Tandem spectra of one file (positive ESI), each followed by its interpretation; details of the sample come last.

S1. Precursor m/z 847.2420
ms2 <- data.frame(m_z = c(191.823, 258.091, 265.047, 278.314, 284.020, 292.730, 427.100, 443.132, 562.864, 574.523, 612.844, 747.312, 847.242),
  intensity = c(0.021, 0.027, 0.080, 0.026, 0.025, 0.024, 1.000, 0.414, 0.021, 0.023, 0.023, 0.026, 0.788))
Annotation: Likely formula C41H44O18 ([M+Na]+, ion C41H44NaO18+). This ion alone may not settle the call. Confidence 0.92. RT 4.7 min.
Peak assignments: 265.047: C14H10NaO4+; 427.100: C20H20NaO9+; 443.132: C21H24NaO9+; 847.242: C41H44NaO18+ precursor

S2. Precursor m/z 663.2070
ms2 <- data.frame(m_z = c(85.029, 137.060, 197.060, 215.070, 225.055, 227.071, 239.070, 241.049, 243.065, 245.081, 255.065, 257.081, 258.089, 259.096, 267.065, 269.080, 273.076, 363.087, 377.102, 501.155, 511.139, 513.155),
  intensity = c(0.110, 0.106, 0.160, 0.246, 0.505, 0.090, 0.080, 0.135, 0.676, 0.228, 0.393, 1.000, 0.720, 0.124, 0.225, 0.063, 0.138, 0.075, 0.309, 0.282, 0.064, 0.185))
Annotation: Likely formula C35H34O13 ([M+H]+, ion C35H35O13+). Confidence 1.00. RT 4.7 min.
Peak assignments: 85.029: C4H5O2+; 137.060: C8H9O2+; 197.060: C13H9O2+; 215.070: C13H11O3+; 225.055: C14H9O3+; 227.071: C14H11O3+; 239.070: C15H11O3+; 241.049: C14H9O4+; 243.065: C14H11O4+; 245.081: C14H13O4+; 255.065: C15H11O4+; 257.081: C15H13O4+; 258.089: C15H14O4+•; 259.096: C15H15O4+; 267.065: C16H11O4+; 269.080: C16H13O4+; 273.076: C15H13O5+; 363.087: C21H15O6+; 377.102: C22H17O6+; 501.155: C29H25O8+; 511.139: C30H23O8+; 513.155: C30H25O8+

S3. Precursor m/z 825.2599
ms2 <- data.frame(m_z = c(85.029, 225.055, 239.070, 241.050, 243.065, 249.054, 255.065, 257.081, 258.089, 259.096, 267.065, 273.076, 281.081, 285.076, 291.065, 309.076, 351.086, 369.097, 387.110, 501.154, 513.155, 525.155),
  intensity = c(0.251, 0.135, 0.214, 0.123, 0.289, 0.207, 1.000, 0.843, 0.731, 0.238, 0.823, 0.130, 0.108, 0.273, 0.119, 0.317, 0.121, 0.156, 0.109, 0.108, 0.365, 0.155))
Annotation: Likely formula C41H44O18 ([M+H]+, ion C41H45O18+). Confidence 0.99. RT 4.7 min.
Peak assignments: 85.029: C4H5O2+; 225.055: C14H9O3+; 239.070: C15H11O3+; 241.050: C14H9O4+; 243.065: C14H11O4+; 249.054: C16H9O3+; 255.065: C15H11O4+; 257.081: C15H13O4+; 258.089: C15H14O4+•; 259.096: C15H15O4+; 267.065: C16H11O4+; 273.076: C15H13O5+; 281.081: C17H13O4+; 285.076: C16H13O5+; 291.065: C18H11O4+; 309.076: C18H13O5+; 351.086: C20H15O6+; 369.097: C20H17O7+; 387.110: C20H19O8+; 501.154: C29H25O8+; 513.155: C30H25O8+; 525.155: C31H25O8+

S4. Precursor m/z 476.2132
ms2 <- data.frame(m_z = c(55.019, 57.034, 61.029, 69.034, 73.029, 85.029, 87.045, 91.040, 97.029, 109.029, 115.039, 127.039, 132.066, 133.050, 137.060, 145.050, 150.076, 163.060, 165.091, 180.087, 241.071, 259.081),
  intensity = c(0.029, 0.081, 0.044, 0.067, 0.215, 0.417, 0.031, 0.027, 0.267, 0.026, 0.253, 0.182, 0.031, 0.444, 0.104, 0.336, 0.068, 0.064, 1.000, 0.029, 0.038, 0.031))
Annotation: Likely formula C21H30O11 ([M+NH4]+, ion C21H34NO11+). Confidence 1.00. RT 4.8 min.
Chance of each structure for C21H30O11 [M+NH4]+: Gein, C=CCc1ccc(OC2OC(COC3OCC(O)C(O)C3O)C(O)C(O)C2O)c(OC)c1, p=0.44; something else, p=0.56
Peak assignments: 57.034: C3H5O+; 61.029: C2H5O2+; 69.034: C4H5O+; 73.029: C3H5O2+; 85.029: C4H5O2+; 97.029: C5H5O2+; 115.039: C5H7O3+; 127.039: C6H7O3+; 133.050: C5H9O4+; 137.060: C8H9O2+; 145.050: C6H9O4+; 150.076: C5H12NO4+; 163.060: C6H11O5+; 165.091: C10H13O2+

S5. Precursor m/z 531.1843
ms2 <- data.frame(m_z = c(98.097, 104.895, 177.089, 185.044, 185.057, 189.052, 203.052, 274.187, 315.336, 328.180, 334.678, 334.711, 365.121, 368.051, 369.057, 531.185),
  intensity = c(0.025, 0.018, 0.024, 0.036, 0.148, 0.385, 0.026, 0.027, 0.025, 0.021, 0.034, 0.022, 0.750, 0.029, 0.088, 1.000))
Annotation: Likely formula C25H32O11 ([M+Na]+, ion C25H32NaO11+). Confidence 0.97. RT 4.8 min.
Peak assignments: 185.057: C10H10NaO2+; 189.052: C9H10NaO3+; 365.121: C16H22NaO8+; 369.057: C17H14NaO8+; 531.185: C25H32NaO11+ precursor

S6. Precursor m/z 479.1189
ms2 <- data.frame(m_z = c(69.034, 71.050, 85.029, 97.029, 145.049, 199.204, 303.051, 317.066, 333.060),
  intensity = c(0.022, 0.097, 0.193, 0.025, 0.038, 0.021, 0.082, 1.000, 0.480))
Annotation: Ion formula C22H23O12+; adduct and structure open. Class: Flavonoids. Confidence 0.99. RT 4.8 min.
Peak assignments: 71.050: C4H7O+; 85.029: C4H5O2+; 303.051: C15H11O7+; 317.066: C16H13O7+; 333.060: C16H13O8+

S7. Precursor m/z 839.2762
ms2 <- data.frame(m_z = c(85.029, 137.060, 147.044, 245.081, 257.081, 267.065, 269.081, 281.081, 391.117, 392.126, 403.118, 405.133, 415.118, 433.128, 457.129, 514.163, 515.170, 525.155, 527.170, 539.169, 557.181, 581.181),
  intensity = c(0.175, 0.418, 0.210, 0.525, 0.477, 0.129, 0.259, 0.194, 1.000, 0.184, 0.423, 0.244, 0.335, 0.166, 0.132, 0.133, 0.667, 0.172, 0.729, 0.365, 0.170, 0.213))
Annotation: Likely formula C42H46O18 ([M+H]+, ion C42H47O18+). Confidence 0.98. RT 5.0 min.
Peak assignments: 85.029: C4H5O2+; 137.060: C8H9O2+; 147.044: C9H7O2+; 245.081: C14H13O4+; 257.081: C15H13O4+; 267.065: C16H11O4+; 269.081: C16H13O4+; 281.081: C17H13O4+; 391.117: C23H19O6+; 392.126: C23H20O6+•; 403.118: C24H19O6+; 405.133: C24H21O6+; 415.118: C25H19O6+; 433.128: C25H21O7+; 457.129: C27H21O7+; 514.163: C30H26O8+•; 515.170: C30H27O8+; 525.155: C31H25O8+; 527.170: C31H27O8+; 539.169: C32H27O8+; 557.181: C32H29O9+; 581.181: C34H29O9+

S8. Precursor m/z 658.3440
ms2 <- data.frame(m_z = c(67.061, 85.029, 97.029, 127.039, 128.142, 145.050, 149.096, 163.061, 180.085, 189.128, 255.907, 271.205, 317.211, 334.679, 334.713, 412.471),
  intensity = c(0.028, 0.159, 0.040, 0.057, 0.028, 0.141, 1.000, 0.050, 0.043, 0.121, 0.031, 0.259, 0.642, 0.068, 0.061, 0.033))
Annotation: Likely formula C32H48O13 ([M+NH4]+, ion C32H52NO13+). Confidence 0.98. RT 5.0 min.
Peak assignments: 85.029: C4H5O2+; 97.029: C5H5O2+; 127.039: C6H7O3+; 145.050: C6H9O4+; 149.096: C10H13O+; 163.061: C6H11O5+; 189.128: C13H17O+; 271.205: C19H27O+; 317.211: C20H29O3+

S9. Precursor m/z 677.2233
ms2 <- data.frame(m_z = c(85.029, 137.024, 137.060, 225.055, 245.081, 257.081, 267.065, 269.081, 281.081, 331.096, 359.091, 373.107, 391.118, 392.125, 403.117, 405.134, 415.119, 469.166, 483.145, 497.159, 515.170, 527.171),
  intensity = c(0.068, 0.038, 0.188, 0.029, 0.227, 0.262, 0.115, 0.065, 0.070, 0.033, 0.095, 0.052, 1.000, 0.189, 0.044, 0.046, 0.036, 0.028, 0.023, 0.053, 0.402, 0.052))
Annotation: Likely formula C36H36O13 ([M+H]+, ion C36H37O13+). Confidence 0.95. RT 5.0 min.
Peak assignments: 85.029: C4H5O2+; 137.060: C8H9O2+; 245.081: C14H13O4+; 257.081: C15H13O4+; 267.065: C16H11O4+; 269.081: C16H13O4+; 281.081: C17H13O4+; 359.091: C22H15O5+; 373.107: C23H17O5+; 391.118: C23H19O6+; 392.125: C23H20O6+•; 403.117: C24H19O6+; 405.134: C24H21O6+; 497.159: C30H25O7+; 515.170: C30H27O8+; 527.171: C31H27O8+

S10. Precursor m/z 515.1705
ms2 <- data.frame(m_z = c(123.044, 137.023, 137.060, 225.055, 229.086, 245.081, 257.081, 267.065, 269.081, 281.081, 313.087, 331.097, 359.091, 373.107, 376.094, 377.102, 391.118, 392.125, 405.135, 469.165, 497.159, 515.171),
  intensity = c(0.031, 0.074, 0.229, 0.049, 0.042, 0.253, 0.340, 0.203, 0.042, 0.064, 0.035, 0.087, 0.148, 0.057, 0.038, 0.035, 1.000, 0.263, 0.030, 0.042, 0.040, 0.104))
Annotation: Likely formula C30H26O8 ([M+H]+, ion C30H27O8+). Confidence 0.99. RT 5.0 min.
Peak assignments: 137.023: C7H5O3+; 137.060: C8H9O2+; 225.055: C14H9O3+; 229.086: C14H13O3+; 245.081: C14H13O4+; 257.081: C15H13O4+; 267.065: C16H11O4+; 269.081: C16H13O4+; 281.081: C17H13O4+; 331.097: C21H15O4+; 359.091: C22H15O5+; 373.107: C23H17O5+; 391.118: C23H19O6+; 392.125: C23H20O6+•; 469.165: C29H25O6+; 497.159: C30H25O7+; 515.171: C30H27O8+ precursor

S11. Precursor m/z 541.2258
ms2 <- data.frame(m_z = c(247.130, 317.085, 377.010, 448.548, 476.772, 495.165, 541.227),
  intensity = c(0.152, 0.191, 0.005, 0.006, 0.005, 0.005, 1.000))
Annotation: Ion formula C24H38NaO12+; adduct and structure open. Confidence 0.92. RT 5.0 min.
Peak assignments: 247.130: C13H20NaO3+; 317.085: C11H18NaO9+; 541.227: C24H38NaO12+ precursor

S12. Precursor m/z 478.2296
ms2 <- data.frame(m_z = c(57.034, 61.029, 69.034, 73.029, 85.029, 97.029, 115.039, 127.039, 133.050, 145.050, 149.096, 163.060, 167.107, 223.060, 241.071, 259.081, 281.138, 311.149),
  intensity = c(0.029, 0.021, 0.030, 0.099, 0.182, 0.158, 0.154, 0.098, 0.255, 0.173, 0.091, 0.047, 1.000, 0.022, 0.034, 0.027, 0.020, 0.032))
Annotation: Likely formula C21H32O11 ([M+NH4]+, ion C21H36NO11+). Confidence 1.00. RT 5.1 min.
Chance of each structure for C21H32O11 [M+NH4]+: C=C(C)C1CC=C(C(=O)OC2OC(COC3OCC(O)C(O)C3O)C(O)C(O)C2O)CC1, p=0.05; CC1(C)C2CC=C(C(=O)OC3OC(COC4OCC(O)C(O)C4O)C(O)C(O)C3O)C1C2, p=0.05; something else, p=0.90
Peak assignments: 73.029: C3H5O2+; 85.029: C4H5O2+; 97.029: C5H5O2+; 115.039: C5H7O3+; 127.039: C6H7O3+; 133.050: C5H9O4+; 145.050: C6H9O4+; 149.096: C10H13O+; 163.060: C6H11O5+; 167.107: C10H15O2+

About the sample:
Organism: Picea glauca
Acquired on: Orbitrap Fusion
Material: stem
Setting: botanical garden, adult live plants
Title: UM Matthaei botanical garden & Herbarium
Tags: Plant peptides
